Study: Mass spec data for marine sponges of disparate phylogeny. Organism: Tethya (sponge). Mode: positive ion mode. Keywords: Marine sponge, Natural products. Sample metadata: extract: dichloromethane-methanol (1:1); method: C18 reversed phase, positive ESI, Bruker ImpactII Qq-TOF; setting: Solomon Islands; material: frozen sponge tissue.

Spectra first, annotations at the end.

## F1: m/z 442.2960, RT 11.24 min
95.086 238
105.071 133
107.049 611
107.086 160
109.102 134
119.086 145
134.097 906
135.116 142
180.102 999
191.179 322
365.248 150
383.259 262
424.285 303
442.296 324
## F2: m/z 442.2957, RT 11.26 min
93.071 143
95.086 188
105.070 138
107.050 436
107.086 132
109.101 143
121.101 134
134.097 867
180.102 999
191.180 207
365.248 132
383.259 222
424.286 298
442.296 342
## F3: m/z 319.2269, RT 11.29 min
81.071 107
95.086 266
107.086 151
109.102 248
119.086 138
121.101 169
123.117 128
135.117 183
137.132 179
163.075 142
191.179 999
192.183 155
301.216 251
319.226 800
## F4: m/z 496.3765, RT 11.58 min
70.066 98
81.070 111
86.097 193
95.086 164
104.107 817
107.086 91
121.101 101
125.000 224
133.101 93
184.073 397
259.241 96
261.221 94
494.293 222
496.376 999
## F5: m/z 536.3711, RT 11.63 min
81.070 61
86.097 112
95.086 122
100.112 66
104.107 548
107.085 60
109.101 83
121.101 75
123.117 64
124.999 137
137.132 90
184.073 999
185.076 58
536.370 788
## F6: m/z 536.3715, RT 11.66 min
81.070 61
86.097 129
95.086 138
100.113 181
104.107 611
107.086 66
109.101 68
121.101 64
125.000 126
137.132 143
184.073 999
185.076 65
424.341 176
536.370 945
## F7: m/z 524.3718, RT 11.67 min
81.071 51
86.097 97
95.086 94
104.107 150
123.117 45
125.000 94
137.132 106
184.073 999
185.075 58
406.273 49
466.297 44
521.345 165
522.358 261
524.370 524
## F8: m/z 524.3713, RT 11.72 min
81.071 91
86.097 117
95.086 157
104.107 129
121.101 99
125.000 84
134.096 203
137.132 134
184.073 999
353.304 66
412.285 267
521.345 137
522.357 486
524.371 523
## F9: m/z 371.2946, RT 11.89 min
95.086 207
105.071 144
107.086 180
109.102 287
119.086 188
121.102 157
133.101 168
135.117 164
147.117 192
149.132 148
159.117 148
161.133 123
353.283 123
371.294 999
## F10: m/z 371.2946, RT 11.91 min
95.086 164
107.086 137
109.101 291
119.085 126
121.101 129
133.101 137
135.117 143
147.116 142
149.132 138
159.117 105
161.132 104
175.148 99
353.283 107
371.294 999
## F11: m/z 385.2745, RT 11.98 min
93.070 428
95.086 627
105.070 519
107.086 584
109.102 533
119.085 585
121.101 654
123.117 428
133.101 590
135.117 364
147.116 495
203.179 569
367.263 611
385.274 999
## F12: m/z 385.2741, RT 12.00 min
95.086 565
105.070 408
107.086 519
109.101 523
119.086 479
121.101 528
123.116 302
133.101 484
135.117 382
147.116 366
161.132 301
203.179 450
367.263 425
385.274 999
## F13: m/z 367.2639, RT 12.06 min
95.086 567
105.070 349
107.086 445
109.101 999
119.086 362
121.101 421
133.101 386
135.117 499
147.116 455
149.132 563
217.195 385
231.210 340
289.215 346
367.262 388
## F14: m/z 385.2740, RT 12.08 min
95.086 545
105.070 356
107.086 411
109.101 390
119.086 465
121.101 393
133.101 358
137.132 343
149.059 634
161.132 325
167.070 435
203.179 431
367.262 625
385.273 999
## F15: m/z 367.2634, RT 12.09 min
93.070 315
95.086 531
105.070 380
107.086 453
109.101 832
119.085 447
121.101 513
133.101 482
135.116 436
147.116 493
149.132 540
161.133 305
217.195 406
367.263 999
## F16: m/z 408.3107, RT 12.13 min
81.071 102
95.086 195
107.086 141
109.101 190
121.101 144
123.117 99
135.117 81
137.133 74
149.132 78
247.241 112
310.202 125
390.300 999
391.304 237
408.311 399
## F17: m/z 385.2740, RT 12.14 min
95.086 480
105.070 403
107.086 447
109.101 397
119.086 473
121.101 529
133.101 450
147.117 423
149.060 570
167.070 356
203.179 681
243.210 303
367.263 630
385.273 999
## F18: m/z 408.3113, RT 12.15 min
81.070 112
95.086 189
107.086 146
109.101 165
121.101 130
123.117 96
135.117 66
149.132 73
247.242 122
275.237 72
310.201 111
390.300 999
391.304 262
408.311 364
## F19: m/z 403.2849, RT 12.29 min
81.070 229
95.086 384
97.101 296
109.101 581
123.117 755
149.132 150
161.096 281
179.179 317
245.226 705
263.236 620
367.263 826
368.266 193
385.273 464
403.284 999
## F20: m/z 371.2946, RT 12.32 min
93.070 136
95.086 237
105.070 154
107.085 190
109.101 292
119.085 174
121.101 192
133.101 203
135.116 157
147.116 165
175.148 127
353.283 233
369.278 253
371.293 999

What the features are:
F1 (442.2960): The ion is C27H40NO4+. (p = 1.00).
Peak formulas, by exact mass: 95.086: C7H11+; 105.071: C8H9+; 107.049: C7H7O+; 107.086: C8H11+; 109.102: C8H13+; 119.086: C9H11+; 134.097: C9H12N+; 180.102: C10H14NO2+; 191.179: C14H23+; 365.248: C25H33O2+; 383.259: C25H35O3+; 424.285: C27H38NO3+; 442.296: C27H40NO4+ precursor
F2 (442.2957): The ion is C27H40NO4+. Likely class: Macrolide lactams. (p = 1.00).
Peak formulas, by exact mass: 93.071: C7H9+; 95.086: C7H11+; 105.070: C8H9+; 107.050: C7H7O+; 107.086: C8H11+; 109.101: C8H13+; 134.097: C9H12N+; 180.102: C10H14NO2+; 191.180: C14H23+; 365.248: C25H33O2+; 383.259: C25H35O3+; 424.286: C27H38NO3+; 442.296: C27H40NO4+ precursor
F3 (319.2269): The ion is C20H31O3+. (p = 1.00).
Peak formulas, by exact mass: 81.071: C6H9+; 95.086: C7H11+; 107.086: C8H11+; 109.102: C8H13+; 119.086: C9H11+; 163.075: C10H11O2+; 191.179: C14H23+; 301.216: C20H29O2+; 319.226: C20H31O3+ precursor
F4 (496.3765): Likely formula C25H54NO6P ([M+H]+, ion C25H55NO6P+). Likely class: Glycerophospholipids.
Peak formulas, by exact mass: 70.066: C4H8N+; 81.070: C6H9+; 86.097: C5H12N+; 95.086: C7H11+; 104.107: C5H14NO+; 107.086: C8H11+; 125.000: C2H6O4P+; 184.073: C5H15NO4P+; 259.241: C19H31+; 261.221: C18H29O+; 496.376: C25H55NO6P+ precursor
F5 (536.3711): Fragments are those of a lysophosphatidylcholine. Mass fits LPC 19:1, C27H54NO7P, as [M+H]+.
Peak formulas, by exact mass: 81.070: C6H9+; 86.097: C5H12N+; 95.086: C7H11+; 100.112: C6H14N+; 104.107: C5H14NO+; 107.085: C8H11+; 109.101: C8H13+; 124.999: C2H6O4P+; 184.073: C5H15NO4P+; 536.370: C27H55NO7P+ precursor
F6 (536.3715): Level 3: LPC 19:1 | C27H54NO7P | [M+H]+.
Peak formulas, by exact mass: 81.070: C6H9+; 86.097: C5H12N+; 95.086: C7H11+; 100.113: C6H14N+; 104.107: C5H14NO+; 107.086: C8H11+; 109.101: C8H13+; 125.000: C2H6O4P+; 184.073: C5H15NO4P+; 424.341: C25H46NO4+; 536.370: C27H55NO7P+ precursor
F7 (524.3718): LPC 18:0, C26H54NO7P, [M+H]+; lysophosphatidylcholine by its class-specific fragments.
Peak formulas, by exact mass: 81.071: C6H9+; 86.097: C5H12N+; 95.086: C7H11+; 104.107: C5H14NO+; 125.000: C2H6O4P+; 184.073: C5H15NO4P+; 406.273: C20H41NO5P+; 524.370: C26H55NO7P+ precursor
F8 (524.3713): LPC 18:0, C26H54NO7P, [M+H]+; lysophosphatidylcholine by its class-specific fragments.
Peak formulas, by exact mass: 81.071: C6H9+; 86.097: C5H12N+; 95.086: C7H11+; 104.107: C5H14NO+; 125.000: C2H6O4P+; 134.096: C9H12N+; 184.073: C5H15NO4P+; 353.304: C22H41O3+; 412.285: C19H43NO6P+; 524.371: C26H55NO7P+ precursor
F9 (371.2946): The ion is C25H39O2+. Likely class: Prenol lipids.
Peak formulas, by exact mass: 95.086: C7H11+; 105.071: C8H9+; 107.086: C8H11+; 109.102: C8H13+; 119.086: C9H11+; 147.117: C11H15+; 149.132: C11H17+; 159.117: C12H15+; 161.133: C12H17+; 353.283: C25H37O+; 371.294: C25H39O2+ precursor
F10 (371.2946): The ion is C25H39O2+. Likely class: Prenol lipids.
Peak formulas, by exact mass: 95.086: C7H11+; 107.086: C8H11+; 109.101: C8H13+; 119.085: C9H11+; 147.116: C11H15+; 149.132: C11H17+; 159.117: C12H15+; 161.132: C12H17+; 175.148: C13H19+; 353.283: C25H37O+; 371.294: C25H39O2+ precursor
F11 (385.2745): The ion is C25H37O3+. (p = 0.98).
Peak formulas, by exact mass: 93.070: C7H9+; 95.086: C7H11+; 105.070: C8H9+; 107.086: C8H11+; 109.102: C8H13+; 119.085: C9H11+; 147.116: C11H15+; 203.179: C15H23+; 367.263: C25H35O2+; 385.274: C25H37O3+ precursor
F12 (385.2741): The ion is C25H37O3+. (p = 1.00).
Peak formulas, by exact mass: 95.086: C7H11+; 105.070: C8H9+; 107.086: C8H11+; 109.101: C8H13+; 119.086: C9H11+; 147.116: C11H15+; 161.132: C12H17+; 203.179: C15H23+; 367.263: C25H35O2+; 385.274: C25H37O3+ precursor
F13 (367.2639): The ion is C25H35O2+. (p = 0.91).
Peak formulas, by exact mass: 95.086: C7H11+; 105.070: C8H9+; 107.086: C8H11+; 109.101: C8H13+; 119.086: C9H11+; 147.116: C11H15+; 149.132: C11H17+; 217.195: C16H25+; 231.210: C17H27+; 289.215: C19H29O2+
F14 (385.2740): The ion is C25H37O3+. Likely class: Prenol lipids.
Peak formulas, by exact mass: 95.086: C7H11+; 105.070: C8H9+; 107.086: C8H11+; 109.101: C8H13+; 119.086: C9H11+; 149.059: C9H9O2+; 161.132: C12H17+; 167.070: C9H11O3+; 203.179: C15H23+; 367.262: C25H35O2+; 385.273: C25H37O3+ precursor
F15 (367.2634): The ion is C25H35O2+.
Peak formulas, by exact mass: 93.070: C7H9+; 95.086: C7H11+; 105.070: C8H9+; 107.086: C8H11+; 109.101: C8H13+; 119.085: C9H11+; 147.116: C11H15+; 149.132: C11H17+; 161.133: C12H17+; 217.195: C16H25+
F16 (408.3107): Likely formula C24H41NO4 ([M+H]+, ion C24H42NO4+).
Peak formulas, by exact mass: 81.071: C6H9+; 95.086: C7H11+; 107.086: C8H11+; 109.101: C8H13+; 149.132: C11H17+; 247.241: C18H31+; 310.202: C17H28NO4+; 390.300: C24H40NO3+; 408.311: C24H42NO4+ precursor
F17 (385.2740): The ion is C25H37O3+. Likely class: Prenol lipids. (p = 1.00).
Peak formulas, by exact mass: 95.086: C7H11+; 105.070: C8H9+; 107.086: C8H11+; 109.101: C8H13+; 119.086: C9H11+; 147.117: C11H15+; 149.060: C9H9O2+; 167.070: C9H11O3+; 203.179: C15H23+; 243.210: C18H27+; 367.263: C25H35O2+; 385.273: C25H37O3+ precursor
F18 (408.3113): Likely formula C24H41NO4 ([M+H]+, ion C24H42NO4+). (p = 0.84).
Peak formulas, by exact mass: 81.070: C6H9+; 95.086: C7H11+; 107.086: C8H11+; 109.101: C8H13+; 149.132: C11H17+; 247.242: C18H31+; 275.237: C19H31O+; 310.201: C17H28NO4+; 390.300: C24H40NO3+; 408.311: C24H42NO4+ precursor
F19 (403.2849): The ion is C25H39O4+. (p = 1.00).
Peak formulas, by exact mass: 81.070: C6H9+; 95.086: C7H11+; 97.101: C7H13+; 109.101: C8H13+; 149.132: C11H17+; 161.096: C11H13O+; 179.179: C13H23+; 245.226: C18H29+; 263.236: C18H31O+; 367.263: C25H35O2+; 385.273: C25H37O3+; 403.284: C25H39O4+ precursor
F20 (371.2946): The ion is C25H39O2+.
Peak formulas, by exact mass: 93.070: C7H9+; 95.086: C7H11+; 105.070: C8H9+; 107.085: C8H11+; 109.101: C8H13+; 119.085: C9H11+; 147.116: C11H15+; 175.148: C13H19+; 353.283: C25H37O+; 371.293: C25H39O2+ precursor
